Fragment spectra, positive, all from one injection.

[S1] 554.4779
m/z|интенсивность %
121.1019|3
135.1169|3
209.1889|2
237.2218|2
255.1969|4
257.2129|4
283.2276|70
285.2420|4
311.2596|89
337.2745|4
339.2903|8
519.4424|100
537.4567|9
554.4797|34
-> Fragments are those of a diacylglycerol. Mass fits DG 14:1_16:1, C33H60O5, as [M+NH4]+. Double-bond positions are not determined. Retention 6.5 min.
Assigned peaks: 554.4797 precursor; 519.4424 C33H59O4+ loss of H2O + NH3; 339.2903 C21H39O3+; 311.2596 C19H35O3+; 283.2276 C17H31O3+; 255.1969 C15H27O3+

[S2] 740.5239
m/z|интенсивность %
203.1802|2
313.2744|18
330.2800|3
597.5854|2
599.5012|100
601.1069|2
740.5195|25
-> [M+H]+ of PE 36:4, C41H74NO8P (rule-based lipid annotation). Retention 6.5 min.
Assigned peaks: 740.5195 precursor; 599.5012 C39H67O4+ loss of C2H8NO4P; 313.2744 C19H37O3+

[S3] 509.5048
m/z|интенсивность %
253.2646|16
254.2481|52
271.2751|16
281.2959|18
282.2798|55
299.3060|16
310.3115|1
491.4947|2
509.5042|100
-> Ion C32H65N2O2+, likely [M+H]+ of C32H64N2O2; structure open. Class: Fatty Acyls. Confidence 0.93. Retention 6.5 min.
Assigned peaks: 509.5042 precursor; 299.3060 C18H39N2O+; 282.2798 C18H36NO+; 281.2959 C18H37N2+; 271.2751 C16H35N2O+; 254.2481 C16H32NO+; 253.2646 C16H33N2+
Ranked candidates for C32H64N2O2 [M+H]+: N-[2-(tetradecanoylamino)ethyl]hexadecanamide, CCCCCCCCCCCCCCCC(=O)NCCNC(=O)CCCCCCCCCCCCC: 0.50; other: 0.50

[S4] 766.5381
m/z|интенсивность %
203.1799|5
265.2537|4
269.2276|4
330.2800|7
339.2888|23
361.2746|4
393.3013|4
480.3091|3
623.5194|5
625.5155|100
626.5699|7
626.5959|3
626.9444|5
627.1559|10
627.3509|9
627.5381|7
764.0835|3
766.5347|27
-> Lipid: PE 38:5 (C43H76NO8P, [M+H]+). Retention 6.6 min.
Assigned peaks: 766.5347 precursor; 627.5381 C41H71O4+ loss of C2H6NO4P; 623.5194 C38H72O4P+ loss of C5H5NO4; 339.2888 C21H39O3+; 330.2800 C22H36NO+; 265.2537 C18H33O+; 203.1799 C15H23+

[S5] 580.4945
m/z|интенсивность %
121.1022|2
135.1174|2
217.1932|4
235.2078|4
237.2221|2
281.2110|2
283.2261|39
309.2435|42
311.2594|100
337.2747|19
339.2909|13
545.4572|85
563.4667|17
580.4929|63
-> [M+NH4]+ of DG 32:3, C35H62O5 (rule-based lipid annotation). Retention 6.7 min.
Assigned peaks: 580.4929 precursor; 563.4667 C35H63O5+ loss of NH3; 545.4572 C35H61O4+ loss of H2O + NH3; 339.2909 C21H39O3+; 337.2747 C21H37O3+; 311.2594 C19H35O3+; 309.2435 C19H33O3+; 283.2261 C17H31O3+

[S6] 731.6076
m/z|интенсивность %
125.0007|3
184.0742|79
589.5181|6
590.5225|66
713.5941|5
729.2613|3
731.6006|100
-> Lipid: SM 36:1;O2 (C41H83N2O6P, [M+H]+). Sum composition; the individual chains are not resolved. Retention 6.7 min.
Assigned peaks: 731.6006 precursor; 713.5941 C41H82N2O5P+ loss of H2O; 184.0742 C5H15NO4P+

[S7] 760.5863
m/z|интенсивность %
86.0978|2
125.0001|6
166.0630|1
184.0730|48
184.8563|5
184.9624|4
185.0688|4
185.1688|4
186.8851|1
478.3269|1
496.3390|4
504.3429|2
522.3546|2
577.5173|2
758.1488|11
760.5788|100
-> [M+H]+ of PC 34:1, C42H82NO8P (rule-based lipid annotation). Retention 6.7 min.
Assigned peaks: 760.5788 precursor; 522.3546 C26H53NO7P+; 504.3429 C26H51NO6P+; 496.3390 C24H51NO7P+; 184.0730 C5H15NO4P+; 125.0001 C2H6O4P+

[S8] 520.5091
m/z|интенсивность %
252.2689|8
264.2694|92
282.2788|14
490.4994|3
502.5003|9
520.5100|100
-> Composition C34H66NO2+; not identified further. Class: Sphingolipids. Confidence 1.00. Retention 6.9 min.
Assigned peaks: 520.5100 precursor; 502.5003 C34H64NO+ loss of H2O; 282.2788 C18H36NO+; 264.2694 C18H34N+; 252.2689 C17H34N+

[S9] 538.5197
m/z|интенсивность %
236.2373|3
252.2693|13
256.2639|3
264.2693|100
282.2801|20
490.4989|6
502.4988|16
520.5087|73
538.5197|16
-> Lipid: Cer 18:1;O2/16:0 (C34H67NO3, [M+H]+). Retention 6.9 min.
Assigned peaks: 538.5197 precursor; 520.5087 C34H66NO2+ loss of H2O; 502.4988 C34H64NO+ loss of 2 H2O; 490.4989 C33H64NO+ loss of CH4O2; 282.2801 C18H36NO+; 264.2693 C18H34N+; 252.2693 C17H34N+

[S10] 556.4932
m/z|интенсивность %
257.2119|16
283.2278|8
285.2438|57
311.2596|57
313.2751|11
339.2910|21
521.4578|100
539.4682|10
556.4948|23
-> [M+NH4]+ of DG 30:1, C33H62O5 (rule-based lipid annotation). Retention 6.9 min.
Assigned peaks: 556.4948 precursor; 539.4682 C33H63O5+ loss of NH3; 521.4578 C33H61O4+ loss of H2O + NH3; 339.2910 C21H39O3+; 313.2751 C19H37O3+; 311.2596 C19H35O3+; 285.2438 C17H33O3+; 283.2278 C17H31O3+; 257.2119 C15H29O3+

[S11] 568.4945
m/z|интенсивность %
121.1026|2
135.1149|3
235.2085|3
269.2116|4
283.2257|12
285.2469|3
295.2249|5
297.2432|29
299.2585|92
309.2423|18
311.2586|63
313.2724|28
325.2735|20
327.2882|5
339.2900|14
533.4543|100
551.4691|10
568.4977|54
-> DG 31:2, C34H62O5, [M+NH4]+; diacylglycerol by its class-specific fragments. Retention 7.0 min.
Assigned peaks: 568.4977 precursor; 551.4691 C34H63O5+ loss of NH3; 533.4543 C34H61O4+ loss of H2O + NH3; 339.2900 C21H39O3+; 327.2882 C20H39O3+; 325.2735 C20H37O3+; 313.2724 C19H37O3+; 311.2586 C19H35O3+; 309.2423 C19H33O3+; 299.2585 C18H35O3+; 297.2432 C18H33O3+; 283.2257 C17H31O3+

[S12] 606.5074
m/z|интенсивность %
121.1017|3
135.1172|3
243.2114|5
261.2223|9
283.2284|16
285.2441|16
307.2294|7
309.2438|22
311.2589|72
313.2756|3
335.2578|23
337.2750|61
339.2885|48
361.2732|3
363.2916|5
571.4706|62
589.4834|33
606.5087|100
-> Lipid: DG 34:4 (C37H64O5, [M+NH4]+). Only the total of carbons and double bonds is known. Retention 7.0 min.
Assigned peaks: 606.5087 precursor; 589.4834 C37H65O5+ loss of NH3; 571.4706 C37H63O4+ loss of H2O + NH3; 363.2916 C23H39O3+; 361.2732 C23H37O3+; 339.2885 C21H39O3+; 337.2750 C21H37O3+; 335.2578 C21H35O3+; 313.2756 C19H37O3+; 311.2589 C19H35O3+; 309.2438 C19H33O3+; 285.2441 C17H33O3+; 283.2284 C17H31O3+; 261.2223 C18H29O+; 243.2114 C18H27+; 135.1172 C10H15+; 121.1017 C9H13+

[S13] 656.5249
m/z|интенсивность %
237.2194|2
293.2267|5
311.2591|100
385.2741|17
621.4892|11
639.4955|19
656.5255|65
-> Lipid: DG 16:1_22:6 (C41H66O5, [M+NH4]+). Retention 7.0 min.
Assigned peaks: 656.5255 precursor; 639.4955 C41H67O5+ loss of NH3; 621.4892 C41H65O4+ loss of H2O + NH3; 385.2741 C25H37O3+; 311.2591 C19H35O3+; 293.2267 C22H29+

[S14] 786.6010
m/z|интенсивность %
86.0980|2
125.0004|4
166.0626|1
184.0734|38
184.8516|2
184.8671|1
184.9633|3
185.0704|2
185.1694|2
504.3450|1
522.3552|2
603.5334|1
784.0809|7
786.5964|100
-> Fragments are those of a phosphatidylcholine. Mass fits PC 36:2, C44H84NO8P, as [M+H]+. Retention 7.0 min.
Assigned peaks: 786.5964 precursor; 522.3552 C26H53NO7P+; 184.0734 C5H15NO4P+; 125.0004 C2H6O4P+

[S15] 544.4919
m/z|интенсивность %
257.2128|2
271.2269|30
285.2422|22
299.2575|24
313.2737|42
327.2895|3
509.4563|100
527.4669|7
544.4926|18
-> [M+NH4]+ of DG 29:0, C32H62O5 (rule-based lipid annotation). Sum composition; the individual chains are not resolved. Retention 7.1 min.
Assigned peaks: 544.4926 precursor; 527.4669 C32H63O5+ loss of NH3; 509.4563 C32H61O4+ loss of H2O + NH3; 313.2737 C19H37O3+; 299.2575 C18H35O3+; 285.2422 C17H33O3+; 271.2269 C16H31O3+

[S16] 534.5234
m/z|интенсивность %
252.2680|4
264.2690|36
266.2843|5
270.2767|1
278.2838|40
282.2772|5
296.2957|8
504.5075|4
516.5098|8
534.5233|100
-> Ion formula probably C35H68NO2+. Another ion of the same compound would help confirm this. Confidence 0.70. Retention 7.1 min.
Assigned peaks: 534.5233 precursor; 296.2957 C19H38NO+; 278.2838 C19H36N+; 266.2843 C18H36N+; 264.2690 C18H34N+; 252.2680 C17H34N+

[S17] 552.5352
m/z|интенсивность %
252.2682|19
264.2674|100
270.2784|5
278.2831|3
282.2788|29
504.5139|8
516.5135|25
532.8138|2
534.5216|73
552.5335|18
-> Fragments are those of a ceramide. Mass fits Cer 18:1;O2/17:0, C35H69NO3, as [M+H]+. Double-bond positions are not determined. Retention 7.2 min.
Assigned peaks: 552.5335 precursor; 516.5135 C35H66NO+ loss of 2 H2O; 504.5139 C34H66NO+ loss of CH4O2; 282.2788 C18H36NO+; 270.2784 C17H36NO+; 264.2674 C18H34N+; 252.2682 C17H34N+

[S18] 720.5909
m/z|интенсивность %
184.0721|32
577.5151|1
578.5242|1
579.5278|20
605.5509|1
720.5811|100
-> Level 3: PC O-32:0 | C40H82NO7P | [M+H]+. Only the total of carbons and double bonds is known. Retention 7.2 min.
Assigned peaks: 605.5509 C39H73O4+ loss of CH10NO3P

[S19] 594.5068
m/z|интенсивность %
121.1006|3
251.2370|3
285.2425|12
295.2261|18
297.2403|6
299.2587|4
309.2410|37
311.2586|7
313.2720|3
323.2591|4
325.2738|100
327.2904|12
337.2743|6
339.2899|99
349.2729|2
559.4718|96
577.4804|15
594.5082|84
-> Fragments are those of a diacylglycerol. Mass fits DG 33:3, C36H64O5, as [M+NH4]+. Retention 7.2 min.
Assigned peaks: 594.5082 precursor; 577.4804 C36H65O5+ loss of NH3; 559.4718 C36H63O4+ loss of H2O + NH3; 339.2899 C21H39O3+; 337.2743 C21H37O3+; 327.2904 C20H39O3+; 325.2738 C20H37O3+; 311.2586 C19H35O3+; 309.2410 C19H33O3+; 295.2261 C18H31O3+; 285.2425 C17H33O3+

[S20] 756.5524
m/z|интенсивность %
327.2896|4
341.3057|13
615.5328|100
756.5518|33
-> Lipid: PE 37:3 (C42H78NO8P, [M+H]+). Retention 7.2 min.
Assigned peaks: 756.5518 precursor; 615.5328 C40H71O4+ loss of C2H8NO4P; 341.3057 C21H41O3+

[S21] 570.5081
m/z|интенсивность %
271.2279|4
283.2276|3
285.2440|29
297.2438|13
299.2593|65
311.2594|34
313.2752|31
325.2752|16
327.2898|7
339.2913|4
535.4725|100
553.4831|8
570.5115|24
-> DG 31:1, C34H64O5, [M+NH4]+; diacylglycerol by its class-specific fragments. Only the total of carbons and double bonds is known. Retention 7.3 min.
Assigned peaks: 570.5115 precursor; 553.4831 C34H65O5+ loss of NH3; 535.4725 C34H63O4+ loss of H2O + NH3; 339.2913 C21H39O3+; 327.2898 C20H39O3+; 325.2752 C20H37O3+; 313.2752 C19H37O3+; 311.2594 C19H35O3+; 299.2593 C18H35O3+; 297.2438 C18H33O3+; 285.2440 C17H33O3+

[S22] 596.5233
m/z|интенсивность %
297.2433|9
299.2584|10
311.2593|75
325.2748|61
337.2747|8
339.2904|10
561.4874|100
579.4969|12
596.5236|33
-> Lipid: DG 16:1_17:1 (C36H66O5, [M+NH4]+). Chain lengths come from the fragments; sn-positions and double-bond positions are open. Retention 7.3 min.
Assigned peaks: 596.5236 precursor; 579.4969 C36H67O5+ loss of NH3; 561.4874 C36H65O4+ loss of H2O + NH3; 339.2904 C21H39O3+; 337.2747 C21H37O3+; 325.2748 C20H37O3+; 311.2593 C19H35O3+; 299.2584 C18H35O3+; 297.2433 C18H33O3+

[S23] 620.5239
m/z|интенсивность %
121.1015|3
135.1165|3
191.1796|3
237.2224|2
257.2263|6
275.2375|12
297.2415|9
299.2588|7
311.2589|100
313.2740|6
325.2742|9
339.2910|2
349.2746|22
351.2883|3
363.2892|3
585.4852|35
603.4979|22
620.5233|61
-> diacylglycerol; DG 16:1_19:3; C38H66O5; [M+NH4]+. Retention 7.3 min.
Assigned peaks: 620.5233 precursor; 603.4979 C38H67O5+ loss of NH3; 585.4852 C38H65O4+ loss of H2O + NH3; 349.2746 C22H37O3+; 325.2742 C20H37O3+; 313.2740 C19H37O3+; 311.2589 C19H35O3+; 299.2588 C18H35O3+; 297.2415 C18H33O3+; 275.2375 C19H31O+; 257.2263 C19H29+

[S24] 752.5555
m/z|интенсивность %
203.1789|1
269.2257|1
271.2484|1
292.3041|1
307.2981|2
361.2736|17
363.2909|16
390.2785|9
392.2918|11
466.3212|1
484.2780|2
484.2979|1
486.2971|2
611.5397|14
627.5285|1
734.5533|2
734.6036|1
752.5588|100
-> Ion C43H79NO7P+, likely [M+H]+ of C43H78NO7P; structure open. Class: Glycerophospholipids. Confidence 0.94. Retention 7.3 min.
Assigned peaks: 752.5588 precursor; 734.5533 C43H77NO6P+ loss of H2O; 611.5397 C41H71O3+ loss of C2H8NO4P; 486.2971 C25H45NO6P+; 392.2918 C20H43NO4P+; 363.2909 C23H39O3+; 361.2736 C23H37O3+; 307.2981 C21H39O+; 269.2257 C20H29+; 203.1789 C15H23+

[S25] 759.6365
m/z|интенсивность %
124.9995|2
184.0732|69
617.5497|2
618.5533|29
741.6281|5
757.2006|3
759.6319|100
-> Lipid: SM 38:1;O2 (C43H87N2O6P, [M+H]+). Only the total of carbons and double bonds is known. Retention 7.3 min.
Assigned peaks: 759.6319 precursor; 741.6281 C43H86N2O5P+ loss of H2O; 184.0732 C5H15NO4P+

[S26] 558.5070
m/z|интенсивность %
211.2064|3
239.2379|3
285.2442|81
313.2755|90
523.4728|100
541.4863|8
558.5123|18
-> diacylglycerol; DG 14:0_16:0; C33H64O5; [M+NH4]+. Branching and the place of the chain on the backbone are not determined. Retention 7.4 min.
Assigned peaks: 558.5123 precursor; 541.4863 C33H65O5+ loss of NH3; 523.4728 C33H63O4+ loss of H2O + NH3; 313.2755 C19H37O3+; 285.2442 C17H33O3+

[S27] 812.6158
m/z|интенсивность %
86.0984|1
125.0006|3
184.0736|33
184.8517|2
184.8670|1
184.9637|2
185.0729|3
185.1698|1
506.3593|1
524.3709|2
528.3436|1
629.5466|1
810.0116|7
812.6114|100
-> PC 38:3, C46H86NO8P, [M+H]+; phosphatidylcholine by its class-specific fragments. Retention 7.4 min.
Assigned peaks: 812.6114 precursor; 524.3709 C26H55NO7P+; 184.0736 C5H15NO4P+; 125.0006 C2H6O4P+

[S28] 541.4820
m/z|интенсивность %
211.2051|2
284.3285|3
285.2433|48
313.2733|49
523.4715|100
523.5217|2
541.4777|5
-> Ion C33H65O5+, likely [M+H]+ of C33H64O5; structure open. Class: Glycerolipids. Confidence 1.00. Retention 7.4 min.
Assigned peaks: 541.4777 precursor; 523.4715 C33H63O4+ loss of H2O; 313.2733 C19H37O3+; 285.2433 C17H33O3+

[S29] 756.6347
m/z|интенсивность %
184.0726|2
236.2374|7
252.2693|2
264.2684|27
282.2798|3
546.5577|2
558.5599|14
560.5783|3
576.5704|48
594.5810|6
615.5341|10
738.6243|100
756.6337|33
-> Ion C44H86NO8+, likely [M+H]+ of C44H85NO8; structure open. Class: Sphingolipids. Confidence 0.98. Retention 7.4 min.
Assigned peaks: 756.6337 precursor; 738.6243 C44H84NO7+ loss of H2O; 594.5810 C38H76NO3+ loss of C6H10O5; 576.5704 C38H74NO2+ loss of C6H12O6; 558.5599 C38H72NO+ loss of C6H14O7; 264.2684 C18H34N+; 236.2374 C16H30N+

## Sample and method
Source: Homo sapiens
Run details: material: cultured liver cells; strain: Huh-7; method: positive mode QTOF
Dataset: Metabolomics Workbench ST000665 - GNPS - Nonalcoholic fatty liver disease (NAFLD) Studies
